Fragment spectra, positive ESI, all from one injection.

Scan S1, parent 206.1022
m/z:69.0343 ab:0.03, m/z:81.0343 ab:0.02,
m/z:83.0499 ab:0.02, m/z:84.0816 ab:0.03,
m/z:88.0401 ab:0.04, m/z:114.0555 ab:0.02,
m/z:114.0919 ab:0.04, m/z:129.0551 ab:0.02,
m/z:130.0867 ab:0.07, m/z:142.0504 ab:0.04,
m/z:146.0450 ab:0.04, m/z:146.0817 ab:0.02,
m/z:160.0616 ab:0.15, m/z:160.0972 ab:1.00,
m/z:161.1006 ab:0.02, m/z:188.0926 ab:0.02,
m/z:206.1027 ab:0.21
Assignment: Composition C8H16NO5+; not identified further. Likely class: Carboxylic acids and derivatives. (p = 1.00). RT 1.8 min.
Fragment ions: 206.1027: precursor | 160.0972: C7H14NO3+ | 160.0616: C6H10NO4+ | 130.0867: C6H12NO2+ | 114.0919: C6H12NO+

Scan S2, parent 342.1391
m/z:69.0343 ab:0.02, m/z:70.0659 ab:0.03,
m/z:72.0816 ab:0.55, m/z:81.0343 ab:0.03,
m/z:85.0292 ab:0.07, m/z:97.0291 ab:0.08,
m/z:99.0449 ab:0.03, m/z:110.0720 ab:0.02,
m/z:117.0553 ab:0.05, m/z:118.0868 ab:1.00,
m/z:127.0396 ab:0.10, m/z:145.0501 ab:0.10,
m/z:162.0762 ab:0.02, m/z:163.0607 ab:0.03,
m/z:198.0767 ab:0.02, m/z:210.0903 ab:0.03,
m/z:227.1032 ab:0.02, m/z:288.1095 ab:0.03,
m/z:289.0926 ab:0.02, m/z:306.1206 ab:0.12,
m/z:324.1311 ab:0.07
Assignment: Composition C12H24NO10+; not identified further. Likely class: Carboxylic acids and derivatives. (p = 0.96). RT 1.8 min.
Fragment ions: 324.1311: C12H22NO9+ | 306.1206: C12H20NO8+ | 145.0501: C6H9O4+ | 127.0396: C6H7O3+ | 118.0868: C5H12NO2+ | 117.0553: C5H9O3+ | 97.0291: C5H5O2+ | 85.0292: C4H5O2+ | 72.0816: C4H10N+

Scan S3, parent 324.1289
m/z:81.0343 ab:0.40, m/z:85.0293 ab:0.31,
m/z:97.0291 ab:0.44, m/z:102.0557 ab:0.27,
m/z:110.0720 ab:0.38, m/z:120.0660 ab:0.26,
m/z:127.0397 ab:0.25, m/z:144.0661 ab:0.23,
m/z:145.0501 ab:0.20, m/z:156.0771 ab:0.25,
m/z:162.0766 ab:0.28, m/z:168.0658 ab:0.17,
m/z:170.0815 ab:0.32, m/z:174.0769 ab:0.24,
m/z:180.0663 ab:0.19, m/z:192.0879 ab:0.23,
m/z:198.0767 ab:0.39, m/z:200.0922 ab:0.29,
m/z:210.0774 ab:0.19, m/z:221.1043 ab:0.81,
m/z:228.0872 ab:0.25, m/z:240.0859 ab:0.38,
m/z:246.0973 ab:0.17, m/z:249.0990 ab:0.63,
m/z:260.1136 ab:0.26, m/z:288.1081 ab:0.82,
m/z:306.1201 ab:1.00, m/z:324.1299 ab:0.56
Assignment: Composition C12H22NO9+; not identified further. This ion alone may not settle the call. (p = 0.93). RT 1.8 min.
Fragment ions: 324.1299: precursor | 306.1201: C12H20NO8+ | 288.1081: C12H18NO7+ | 260.1136: C11H18NO6+ | 249.0990: C10H17O7+ | 228.0872: C10H14NO5+ | 210.0774: C10H12NO4+ | 200.0922: C9H14NO4+ | 198.0767: C9H12NO4+ | 192.0879: C7H14NO5+ | 180.0663: C9H10NO3+ | 174.0769: C7H12NO4+ | 170.0815: C8H12NO3+ | 168.0658: C8H10NO3+ | 162.0766: C6H12NO4+ | 145.0501: C6H9O4+ | 144.0661: C6H10NO3+ | 127.0397: C6H7O3+ | 120.0660: C4H10NO3+ | 102.0557: C4H8NO2+ | 97.0291: C5H5O2+ | 85.0293: C4H5O2+ | 81.0343: C5H5O+

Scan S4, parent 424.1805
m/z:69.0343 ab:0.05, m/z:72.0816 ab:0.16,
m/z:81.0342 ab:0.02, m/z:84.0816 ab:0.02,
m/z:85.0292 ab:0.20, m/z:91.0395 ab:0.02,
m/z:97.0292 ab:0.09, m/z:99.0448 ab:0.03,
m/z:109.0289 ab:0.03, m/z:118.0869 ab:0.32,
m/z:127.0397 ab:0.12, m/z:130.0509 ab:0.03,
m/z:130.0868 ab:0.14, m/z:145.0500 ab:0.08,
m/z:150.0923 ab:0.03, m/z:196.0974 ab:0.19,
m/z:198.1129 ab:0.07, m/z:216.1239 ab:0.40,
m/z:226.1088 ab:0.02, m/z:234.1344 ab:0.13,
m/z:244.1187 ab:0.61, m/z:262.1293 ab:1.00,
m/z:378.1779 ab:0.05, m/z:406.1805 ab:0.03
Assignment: Composition C17H30NO11+; not identified further. (p = 1.00). RT 1.8 min.
Fragment ions: 378.1779: C16H28NO9+ | 262.1293: C11H20NO6+ | 244.1187: C11H18NO5+ | 234.1344: C10H20NO5+ | 216.1239: C10H18NO4+ | 198.1129: C10H16NO3+ | 196.0974: C10H14NO3+ | 145.0500: C6H9O4+ | 130.0868: C6H12NO2+ | 127.0397: C6H7O3+ | 118.0869: C5H12NO2+ | 97.0292: C5H5O2+ | 85.0292: C4H5O2+ | 72.0816: C4H10N+ | 69.0343: C4H5O+

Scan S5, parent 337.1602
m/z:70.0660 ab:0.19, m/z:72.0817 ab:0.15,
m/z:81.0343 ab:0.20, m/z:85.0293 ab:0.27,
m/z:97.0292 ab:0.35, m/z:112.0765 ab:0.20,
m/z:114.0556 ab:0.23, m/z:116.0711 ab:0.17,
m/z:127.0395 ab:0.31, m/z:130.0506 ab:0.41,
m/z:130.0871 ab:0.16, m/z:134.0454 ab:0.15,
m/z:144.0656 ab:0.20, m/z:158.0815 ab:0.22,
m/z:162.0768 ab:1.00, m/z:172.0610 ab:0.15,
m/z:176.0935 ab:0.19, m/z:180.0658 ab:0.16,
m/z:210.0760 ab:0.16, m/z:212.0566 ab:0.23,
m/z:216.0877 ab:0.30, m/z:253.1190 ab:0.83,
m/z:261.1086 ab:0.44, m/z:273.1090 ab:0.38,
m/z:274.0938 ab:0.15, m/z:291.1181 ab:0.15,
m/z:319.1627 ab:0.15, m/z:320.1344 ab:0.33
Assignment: C13H25N2O8+; most likely C13H24N2O8 as [M+H]+. No structure assigned. (p = 0.90). RT 1.8 min.
Fragment ions: 320.1344: C13H22NO8+ | 274.0938: C11H16NO7+ | 273.1090: C11H17N2O6+ | 261.1086: C10H17N2O6+ | 253.1190: C12H17N2O4+ | 216.0877: C9H14NO5+ | 180.0658: C9H10NO3+ | 176.0935: C7H14NO4+ | 172.0610: C7H10NO4+ | 162.0768: C6H12NO4+ | 158.0815: C7H12NO3+ | 144.0656: C6H10NO3+ | 134.0454: C4H8NO4+ | 130.0871: C6H12NO2+ | 130.0506: C5H8NO3+ | 127.0395: C6H7O3+ | 116.0711: C5H10NO2+ | 114.0556: C5H8NO2+ | 112.0765: C6H10NO+ | 97.0292: C5H5O2+ | 85.0293: C4H5O2+ | 81.0343: C5H5O+ | 72.0817: C4H10N+ | 70.0660: C4H8N+

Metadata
Source given for the study: cereal vinegar sediment (food)
Mass spectrometer: Q Exactive HF-X
Study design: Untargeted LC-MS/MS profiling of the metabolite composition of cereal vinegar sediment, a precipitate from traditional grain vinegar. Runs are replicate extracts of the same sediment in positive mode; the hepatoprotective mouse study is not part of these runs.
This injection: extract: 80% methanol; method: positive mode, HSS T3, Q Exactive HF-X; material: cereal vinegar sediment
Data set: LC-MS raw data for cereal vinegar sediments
